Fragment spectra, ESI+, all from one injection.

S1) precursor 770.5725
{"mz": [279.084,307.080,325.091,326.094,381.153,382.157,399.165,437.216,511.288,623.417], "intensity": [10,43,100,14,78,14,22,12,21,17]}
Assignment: No annotation. It comes off at 16.2 min.

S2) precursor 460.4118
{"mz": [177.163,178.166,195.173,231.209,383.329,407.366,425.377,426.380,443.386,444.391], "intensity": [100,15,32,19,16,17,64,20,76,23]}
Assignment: C30H54NO2+; most likely C30H50O2 as [M+NH4]+. No structure assigned. It comes off at 12.4 min.
Peak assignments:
  m/z 177.163 C13H21+
  m/z 195.173 C13H23O+
  m/z 231.209 C17H27+
  m/z 383.329 C27H43O+ (loss of C3H11NO)
  m/z 407.366 C30H47+ (loss of 2 H2O + NH3)
  m/z 425.377 C30H49O+ (loss of H2O + NH3)
  m/z 443.386 C30H51O2+ (loss of NH3)

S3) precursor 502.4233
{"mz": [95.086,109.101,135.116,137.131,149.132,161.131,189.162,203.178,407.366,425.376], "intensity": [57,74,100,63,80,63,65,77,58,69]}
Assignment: C32H56NO3+; most likely C32H52O3 as [M+NH4]+. No structure assigned. It comes off at 14.5 min.
Peak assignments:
  m/z 95.086 C7H11+
  m/z 109.101 C8H13+
  m/z 135.116 C10H15+
  m/z 137.131 C10H17+
  m/z 149.132 C11H17+
  m/z 161.131 C12H17+
  m/z 189.162 C14H21+
  m/z 203.178 C15H23+
  m/z 407.366 C30H47+ (loss of C2H9NO3)
  m/z 425.376 C30H49O+ (loss of C2H7NO2)

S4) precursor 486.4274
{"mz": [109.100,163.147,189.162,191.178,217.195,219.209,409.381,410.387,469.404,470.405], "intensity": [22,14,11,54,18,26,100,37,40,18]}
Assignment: C32H56NO2+; most likely C32H52O2 as [M+NH4]+. No structure assigned. Class: Prenol lipids. It comes off at 13.4 min.
Peak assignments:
  m/z 109.100 C8H13+
  m/z 163.147 C12H19+
  m/z 189.162 C14H21+
  m/z 191.178 C14H23+
  m/z 217.195 C16H25+
  m/z 219.209 C16H27+
  m/z 409.381 C30H49+ (loss of C2H7NO2)
  m/z 469.404 C32H53O2+ (loss of NH3)
Structure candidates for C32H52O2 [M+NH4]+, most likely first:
  lupeol acetate, C=C(C)C1CCC2(C)CCC3(C)C(CCC4C5(C)CCC(OC(C)=O)C(C)(C)C5CCC43C)C12 19%
  taraxasterol acetate, C=C1CCC2(C)CCC3(C)C(CCC4C5(C)CCC(OC(C)=O)C(C)(C)C5CCC43C)C2C1C 12%
  Germanicol acetate, CC(=O)OC1CCC2(C)C(CCC3(C)C2CCC2C4=CC(C)(C)CCC4(C)CCC23C)C1(C)C 9%
  not listed 60%

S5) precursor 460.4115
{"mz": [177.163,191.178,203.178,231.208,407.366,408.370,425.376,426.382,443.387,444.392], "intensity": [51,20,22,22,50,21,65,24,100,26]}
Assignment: The ion is C30H54NO2+. It comes off at 11.1 min.
Peak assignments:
  m/z 177.163 C13H21+
  m/z 191.178 C14H23+
  m/z 203.178 C15H23+
  m/z 231.208 C17H27+
  m/z 407.366 C30H47+ (loss of 2 H2O + NH3)
  m/z 425.376 C30H49O+ (loss of H2O + NH3)
  m/z 443.387 C30H51O2+ (loss of NH3)

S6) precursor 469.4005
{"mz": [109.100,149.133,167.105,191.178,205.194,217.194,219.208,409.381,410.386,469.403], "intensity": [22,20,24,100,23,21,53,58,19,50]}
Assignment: The ion is C32H53O2+. Class: Prenol lipids. It comes off at 14.8 min.
Peak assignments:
  m/z 109.100 C8H13+
  m/z 149.133 C11H17+
  m/z 167.105 C10H15O2+
  m/z 191.178 C14H23+
  m/z 205.194 C15H25+
  m/z 217.194 C16H25+
  m/z 219.208 C16H27+
  m/z 409.381 C30H49+ (loss of C2H4O2)
  m/z 469.403 C32H53O2+ precursor

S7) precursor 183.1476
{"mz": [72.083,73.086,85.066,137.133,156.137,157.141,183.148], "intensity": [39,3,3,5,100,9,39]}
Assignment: C10H19N2O+; most likely C10H18N2O as [M+H]+. No structure assigned. It comes off at 1.5 min.
Peak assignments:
  m/z 156.137 C9H18NO+ (loss of HCN)
  m/z 183.148 C10H19N2O+ precursor
Structure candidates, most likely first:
  N-(1-cyano-2-methylpropyl)-3-methylbutanamide, CC(C)CC(=O)NC(C#N)C(C)C as [M+H]+ 8%
  Valrocemide, CCCC(CCC)C(=O)NCC(N)=O as [M+H-H2O]+ 4%
  N-(1-cyano-2-methylpropyl)-2,2-dimethylpropanamide, CC(C)C(C#N)NC(=O)C(C)(C)C as [M+H]+ 4%
  not listed 84%

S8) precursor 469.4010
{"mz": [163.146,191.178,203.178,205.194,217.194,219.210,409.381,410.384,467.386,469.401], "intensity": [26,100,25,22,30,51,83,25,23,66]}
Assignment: The ion is C32H53O2+. Class: Prenol lipids. Possibly an in-source product of S4. It comes off at 13.4 min.
Peak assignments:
  m/z 163.146 C12H19+
  m/z 191.178 C14H23+
  m/z 203.178 C15H23+
  m/z 205.194 C15H25+
  m/z 217.194 C16H25+
  m/z 219.210 C16H27+
  m/z 409.381 C30H49+ (loss of C2H4O2)
  m/z 469.401 C32H53O2+ precursor

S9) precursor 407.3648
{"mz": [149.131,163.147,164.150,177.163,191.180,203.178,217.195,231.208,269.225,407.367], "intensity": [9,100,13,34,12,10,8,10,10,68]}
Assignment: The ion is C30H47+. It comes off at 16.9 min.
Peak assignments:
  m/z 149.131 C11H17+
  m/z 163.147 C12H19+
  m/z 177.163 C13H21+
  m/z 191.180 C14H23+
  m/z 203.178 C15H23+
  m/z 217.195 C16H25+ (loss of C14H22)
  m/z 231.208 C17H27+ (loss of C13H20)
  m/z 269.225 C20H29+ (loss of C10H18)
  m/z 407.367 C30H47+ precursor
Structure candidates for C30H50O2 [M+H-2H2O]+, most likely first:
  Betulin, C=C(C)C1CCC2(CO)CCC3(C)C(CCC4C5(C)CCC(O)C(C)(C)C5CCC43C)C12 13%
  not listed 87%

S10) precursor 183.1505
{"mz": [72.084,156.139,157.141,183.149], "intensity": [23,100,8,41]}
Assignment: C10H19N2O+; most likely C10H18N2O as [M+H]+. No structure assigned. It comes off at 0.7 min.
Peak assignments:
  m/z 156.139 C9H18NO+ (loss of HCN)
  m/z 183.149 C10H19N2O+ precursor

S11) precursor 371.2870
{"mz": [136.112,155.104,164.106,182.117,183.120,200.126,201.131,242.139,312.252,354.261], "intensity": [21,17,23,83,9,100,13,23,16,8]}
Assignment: The ion is C20H39N2O4+. Class: Fatty Acyls. It comes off at 5.8 min.
Peak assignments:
  m/z 136.112 C9H14N+
  m/z 155.104 C9H15O2+
  m/z 164.106 C10H14NO+
  m/z 182.117 C10H16NO2+ (loss of C10H23NO2)
  m/z 200.126 C10H18NO3+ (loss of C10H21NO)
  m/z 242.139 C12H20NO4+ (loss of C8H19N)
  m/z 312.252 C18H34NO3+ (loss of C2H5NO)
  m/z 354.261 C20H36NO4+ (loss of NH3)

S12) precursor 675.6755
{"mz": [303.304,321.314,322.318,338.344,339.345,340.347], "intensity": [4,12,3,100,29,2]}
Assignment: The ion is C44H87N2O2+. Class: Fatty Acyls. It comes off at 12.1 min.
Peak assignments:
  m/z 321.314 C22H41O+
  m/z 338.344 C22H44NO+

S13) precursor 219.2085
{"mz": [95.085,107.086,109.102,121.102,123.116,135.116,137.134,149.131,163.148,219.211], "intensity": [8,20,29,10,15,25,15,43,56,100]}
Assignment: The ion is C16H27+. It comes off at 16.3 min.
Peak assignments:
  m/z 95.085 C7H11+ (loss of C9H16)
  m/z 107.086 C8H11+ (loss of C8H16)
  m/z 109.102 C8H13+ (loss of C8H14)
  m/z 121.102 C9H13+ (loss of C7H14)
  m/z 123.116 C9H15+ (loss of C7H12)
  m/z 135.116 C10H15+ (loss of C6H12)
  m/z 137.134 C10H17+ (loss of C6H10)
  m/z 149.131 C11H17+ (loss of C5H10)
  m/z 163.148 C12H19+ (loss of C4H8)
  m/z 219.211 C16H27+ precursor

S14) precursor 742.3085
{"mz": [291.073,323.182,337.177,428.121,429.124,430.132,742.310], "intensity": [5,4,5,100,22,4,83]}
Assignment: Unassigned. It comes off at 9.1 min.

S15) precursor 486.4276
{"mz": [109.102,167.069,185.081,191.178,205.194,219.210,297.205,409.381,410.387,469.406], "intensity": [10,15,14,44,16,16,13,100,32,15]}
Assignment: C32H56NO2+; most likely C32H52O2 as [M+NH4]+. No structure assigned. Class: Prenol lipids. It comes off at 12.8 min.
Peak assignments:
  m/z 109.102 C8H13+
  m/z 191.178 C14H23+
  m/z 205.194 C15H25+
  m/z 219.210 C16H27+
  m/z 409.381 C30H49+ (loss of C2H7NO2)
  m/z 469.406 C32H53O2+ (loss of NH3)
Structure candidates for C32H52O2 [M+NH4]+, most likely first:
  lupeol acetate, C=C(C)C1CCC2(C)CCC3(C)C(CCC4C5(C)CCC(OC(C)=O)C(C)(C)C5CCC43C)C12 18%
  taraxasterol acetate, C=C1CCC2(C)CCC3(C)C(CCC4C5(C)CCC(OC(C)=O)C(C)(C)C5CCC43C)C2C1C 12%
  Germanicol acetate, CC(=O)OC1CCC2(C)C(CCC3(C)C2CCC2C4=CC(C)(C)CCC4(C)CCC23C)C1(C)C 9%
  not listed 61%

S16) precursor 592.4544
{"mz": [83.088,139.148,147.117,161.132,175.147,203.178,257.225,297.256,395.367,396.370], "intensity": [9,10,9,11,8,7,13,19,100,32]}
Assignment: [M+NH4]+ of C35H58O6. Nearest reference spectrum Stigmasterol glucoside, C1(OC2CCC3(C)C(=CCC4C3CCC3(C)C(C(C)C=CC(CC)C(C)C)CCC43)C2)OC(CO)C(O)C(O)C1O; the fit is partial, so an isomer is as likely. Class: Lipids and lipid-like molecules / Steroids and steroid derivatives. It comes off at 10.1 min.
Peak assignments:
  m/z 147.117 C11H15+
  m/z 161.132 C12H17+
  m/z 175.147 C13H19+
  m/z 203.178 C15H23+
  m/z 257.225 C19H29+
  m/z 297.256 C22H33+
  m/z 395.367 C29H47+ (loss of C6H15NO6)

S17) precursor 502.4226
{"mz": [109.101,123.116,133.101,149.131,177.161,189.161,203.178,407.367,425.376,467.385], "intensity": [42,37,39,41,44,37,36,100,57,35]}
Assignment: C32H56NO3+; most likely C32H52O3 as [M+NH4]+. No structure assigned. It comes off at 13.1 min.
Peak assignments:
  m/z 109.101 C8H13+
  m/z 123.116 C9H15+
  m/z 133.101 C10H13+
  m/z 149.131 C11H17+
  m/z 189.161 C14H21+
  m/z 203.178 C15H23+
  m/z 407.367 C30H47+ (loss of C2H9NO3)
  m/z 425.376 C30H49O+ (loss of C2H7NO2)
  m/z 467.385 C32H51O2+ (loss of H2O + NH3)

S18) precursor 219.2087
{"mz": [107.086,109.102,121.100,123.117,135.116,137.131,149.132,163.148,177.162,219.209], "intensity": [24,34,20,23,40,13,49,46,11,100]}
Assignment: The ion is C16H27+. It comes off at 15.8 min.
Peak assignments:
  m/z 107.086 C8H11+ (loss of C8H16)
  m/z 109.102 C8H13+ (loss of C8H14)
  m/z 121.100 C9H13+ (loss of C7H14)
  m/z 123.117 C9H15+ (loss of C7H12)
  m/z 135.116 C10H15+ (loss of C6H12)
  m/z 137.131 C10H17+ (loss of C6H10)
  m/z 149.132 C11H17+ (loss of C5H10)
  m/z 163.148 C12H19+ (loss of C4H8)
  m/z 177.162 C13H21+ (loss of C3H6)
  m/z 219.209 C16H27+ precursor

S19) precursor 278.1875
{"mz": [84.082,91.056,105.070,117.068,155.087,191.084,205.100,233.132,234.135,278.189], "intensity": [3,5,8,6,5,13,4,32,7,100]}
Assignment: The ion is C20H24N+. Class: Dibenzocycloheptenes. It comes off at 1.3 min.
Peak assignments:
  m/z 84.082 C5H10N+ (loss of C15H14)
  m/z 91.056 C7H7+ (loss of C13H17N)
  m/z 105.070 C8H9+ (loss of C12H15N)
  m/z 155.087 C12H11+ (loss of C8H13N)
  m/z 191.084 C15H11+ (loss of C5H13N)
  m/z 205.100 C16H13+ (loss of C4H11N)
  m/z 233.132 C18H17+ (loss of C2H7N)
  m/z 278.189 C20H24N+ precursor

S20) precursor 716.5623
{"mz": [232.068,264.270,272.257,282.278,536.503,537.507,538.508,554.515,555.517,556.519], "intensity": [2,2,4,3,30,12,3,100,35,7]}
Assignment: [M+H-H2O]+ of HexCer 34:0;O4, C40H79NO10. It comes off at 13.5 min.
Peak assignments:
  m/z 536.503 C34H66NO3+ (loss of C6H12O6)
  m/z 554.515 C34H68NO4+ (loss of C6H10O5)

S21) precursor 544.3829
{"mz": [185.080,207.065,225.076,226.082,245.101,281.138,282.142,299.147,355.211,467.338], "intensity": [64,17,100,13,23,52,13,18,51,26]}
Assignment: Not annotated. It comes off at 11.5 min.

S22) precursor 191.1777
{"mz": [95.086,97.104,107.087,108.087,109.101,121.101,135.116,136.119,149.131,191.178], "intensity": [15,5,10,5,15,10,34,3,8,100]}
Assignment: The ion is C14H23+. It comes off at 18.5 min.
Peak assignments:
  m/z 95.086 C7H11+ (loss of C7H12)
  m/z 107.087 C8H11+ (loss of C6H12)
  m/z 109.101 C8H13+ (loss of C6H10)
  m/z 121.101 C9H13+ (loss of C5H10)
  m/z 135.116 C10H15+ (loss of C4H8)
  m/z 149.131 C11H17+ (loss of C3H6)
  m/z 191.178 C14H23+ precursor

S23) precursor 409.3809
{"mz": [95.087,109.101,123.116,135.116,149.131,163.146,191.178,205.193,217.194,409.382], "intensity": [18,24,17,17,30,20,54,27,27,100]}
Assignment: The ion is C30H49+. It comes off at 13.4 min.
Peak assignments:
  m/z 95.087 C7H11+
  m/z 109.101 C8H13+
  m/z 123.116 C9H15+
  m/z 135.116 C10H15+
  m/z 149.131 C11H17+
  m/z 163.146 C12H19+
  m/z 191.178 C14H23+
  m/z 205.193 C15H25+
  m/z 217.194 C16H25+ (loss of C14H24)
  m/z 409.382 C30H49+ precursor

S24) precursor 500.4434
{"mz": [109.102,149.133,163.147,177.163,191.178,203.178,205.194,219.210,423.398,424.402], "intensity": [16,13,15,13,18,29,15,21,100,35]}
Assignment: C33H58NO2+; most likely C33H54O2 as [M+NH4]+. No structure assigned. It comes off at 19.0 min.
Peak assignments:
  m/z 109.102 C8H13+
  m/z 149.133 C11H17+
  m/z 163.147 C12H19+
  m/z 177.163 C13H21+
  m/z 191.178 C14H23+
  m/z 203.178 C15H23+
  m/z 205.194 C15H25+
  m/z 219.210 C16H27+
  m/z 423.398 C31H51+ (loss of C2H7NO2)

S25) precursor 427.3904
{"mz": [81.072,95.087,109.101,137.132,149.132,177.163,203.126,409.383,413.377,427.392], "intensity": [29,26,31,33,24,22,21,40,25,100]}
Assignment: The ion is C30H51O+. Class: Prenol lipids. It comes off at 15.5 min.
Peak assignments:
  m/z 95.087 C7H11+
  m/z 109.101 C8H13+
  m/z 137.132 C10H17+
  m/z 149.132 C11H17+
  m/z 177.163 C13H21+
  m/z 409.383 C30H49+ (loss of H2O)
  m/z 413.377 C29H49O+ (loss of CH2)
  m/z 427.392 C30H51O+ precursor

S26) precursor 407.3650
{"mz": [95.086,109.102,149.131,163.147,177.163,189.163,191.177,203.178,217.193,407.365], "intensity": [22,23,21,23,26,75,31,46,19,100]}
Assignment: The ion is C30H47+. It comes off at 16.0 min.
Peak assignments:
  m/z 95.086 C7H11+
  m/z 109.102 C8H13+
  m/z 149.131 C11H17+
  m/z 163.147 C12H19+
  m/z 177.163 C13H21+
  m/z 189.163 C14H21+
  m/z 191.177 C14H23+
  m/z 203.178 C15H23+
  m/z 217.193 C16H25+ (loss of C14H22)
  m/z 407.365 C30H47+ precursor
Structure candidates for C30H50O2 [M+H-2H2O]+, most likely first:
  Betulin, C=C(C)C1CCC2(CO)CCC3(C)C(CCC4C5(C)CCC(O)C(C)(C)C5CCC43C)C12 13%
  not listed 87%

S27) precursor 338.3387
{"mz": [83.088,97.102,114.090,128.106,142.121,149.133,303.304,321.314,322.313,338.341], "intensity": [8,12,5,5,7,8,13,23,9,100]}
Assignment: C22H44NO+; most likely C22H43NO as [M+H]+. No structure assigned. Class: Fatty Acyls. It comes off at 12.4 min.
Peak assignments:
  m/z 97.102 C7H13+
  m/z 114.090 C6H12NO+
  m/z 128.106 C7H14NO+
  m/z 142.121 C8H16NO+ (loss of C14H28)
  m/z 149.133 C11H17+ (loss of C11H27NO)
  m/z 303.304 C22H39+ (loss of H2O + NH3)
  m/z 321.314 C22H41O+ (loss of NH3)
  m/z 322.313 C21H40NO+ (loss of CH4)
  m/z 338.341 C22H44NO+ precursor

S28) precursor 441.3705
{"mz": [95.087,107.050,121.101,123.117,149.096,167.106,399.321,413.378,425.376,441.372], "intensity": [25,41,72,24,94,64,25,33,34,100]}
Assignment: The ion is C30H49O2+. It comes off at 17.2 min.
Peak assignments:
  m/z 95.087 C7H11+
  m/z 107.050 C7H7O+
  m/z 121.101 C9H13+
  m/z 123.117 C9H15+
  m/z 149.096 C10H13O+
  m/z 167.106 C10H15O2+
  m/z 399.321 C27H43O2+ (loss of C3H6)
  m/z 413.378 C29H49O+ (loss of CO)
  m/z 441.372 C30H49O2+ precursor

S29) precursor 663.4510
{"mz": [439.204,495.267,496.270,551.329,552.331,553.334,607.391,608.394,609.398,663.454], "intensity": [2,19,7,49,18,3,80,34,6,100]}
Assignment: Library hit: Tris(2,4-di-tert-butylphenyl)phosphate; C42H63O4P; [M+H]+; CC(C)(C)c1ccc(OP(=O)(Oc2ccc(C(C)(C)C)cc2C(C)(C)C)Oc2ccc(C(C)(C)C)cc2C(C)(C)C)c(C(C)(C)C)c1. (Organic acids and derivatives > Organic phosphoric acids and derivatives). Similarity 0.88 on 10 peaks. It comes off at 18.6 min.
Peak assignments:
  m/z 439.204 C26H32O4P+
  m/z 495.267 C30H40O4P+ (loss of C12H24)
  m/z 551.329 C34H48O4P+ (loss of C8H16)
  m/z 607.391 C38H56O4P+ (loss of C4H8)
  m/z 663.454 C42H64O4P+ precursor

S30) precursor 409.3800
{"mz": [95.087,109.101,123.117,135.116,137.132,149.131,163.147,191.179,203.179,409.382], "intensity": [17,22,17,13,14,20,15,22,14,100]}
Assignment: The ion is C30H49+. May be an in-source fragment of S25. It comes off at 15.4 min.
Peak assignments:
  m/z 95.087 C7H11+
  m/z 109.101 C8H13+
  m/z 123.117 C9H15+
  m/z 135.116 C10H15+
  m/z 137.132 C10H17+
  m/z 149.131 C11H17+
  m/z 163.147 C12H19+
  m/z 191.179 C14H23+
  m/z 203.179 C15H23+
  m/z 409.382 C30H49+ precursor

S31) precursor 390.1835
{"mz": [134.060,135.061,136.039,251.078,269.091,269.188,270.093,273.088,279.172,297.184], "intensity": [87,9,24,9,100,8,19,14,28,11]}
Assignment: Unknown. It comes off at 9.1 min.

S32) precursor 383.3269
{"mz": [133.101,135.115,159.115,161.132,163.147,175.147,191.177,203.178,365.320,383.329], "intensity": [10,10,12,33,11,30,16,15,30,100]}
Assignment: The ion is C27H43O+. It comes off at 8.7 min.
Peak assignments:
  m/z 133.101 C10H13+
  m/z 135.115 C10H15+
  m/z 159.115 C12H15+
  m/z 161.132 C12H17+
  m/z 163.147 C12H19+
  m/z 175.147 C13H19+
  m/z 191.177 C14H23+ (loss of C13H20O)
  m/z 203.178 C15H23+ (loss of C12H20O)
  m/z 365.320 C27H41+ (loss of H2O)
  m/z 383.329 C27H43O+ precursor

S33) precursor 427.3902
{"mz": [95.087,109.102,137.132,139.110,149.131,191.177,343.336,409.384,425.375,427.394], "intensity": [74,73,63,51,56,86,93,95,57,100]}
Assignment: C30H51O+; most likely C30H50O as [M+H]+. No structure assigned. Class: Prenol lipids. It comes off at 16.1 min.
Peak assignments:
  m/z 95.087 C7H11+
  m/z 109.102 C8H13+
  m/z 137.132 C10H17+
  m/z 139.110 C9H15O+
  m/z 149.131 C11H17+
  m/z 343.336 C25H43+ (loss of C5H8O)
  m/z 409.384 C30H49+ (loss of H2O)
  m/z 427.394 C30H51O+ precursor
Structure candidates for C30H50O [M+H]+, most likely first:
  Friedelin, CC1C(=O)CCC2C1(C)CCC1C2(C)CCC2(C)C3CC(C)(C)CCC3(C)CCC12C 22%
  CC1C(=O)CCC2C1(C)CCC1(C)C3(C)CCC4(C)CCC(C)(C)CC4C3CCC21C 9%
  CC1CC2C(C)(CCC3(C)C4CC(C)(C)CCC4(C)CCC23C)C2CCC(=O)C(C)C12 6%
  3-Epilupeol, C=C(C)C1CCC2(C)CCC3(C)C(CCC4C5(C)CCC(O)C(C)(C)C5CCC43C)C12 4%
  not listed 59%

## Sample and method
Organism or sample type: Euphorbia milii
Acquired on: Maxis II q-TOF
Preparation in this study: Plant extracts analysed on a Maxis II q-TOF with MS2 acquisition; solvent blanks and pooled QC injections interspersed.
Material: stem
Data set: Various plant parts
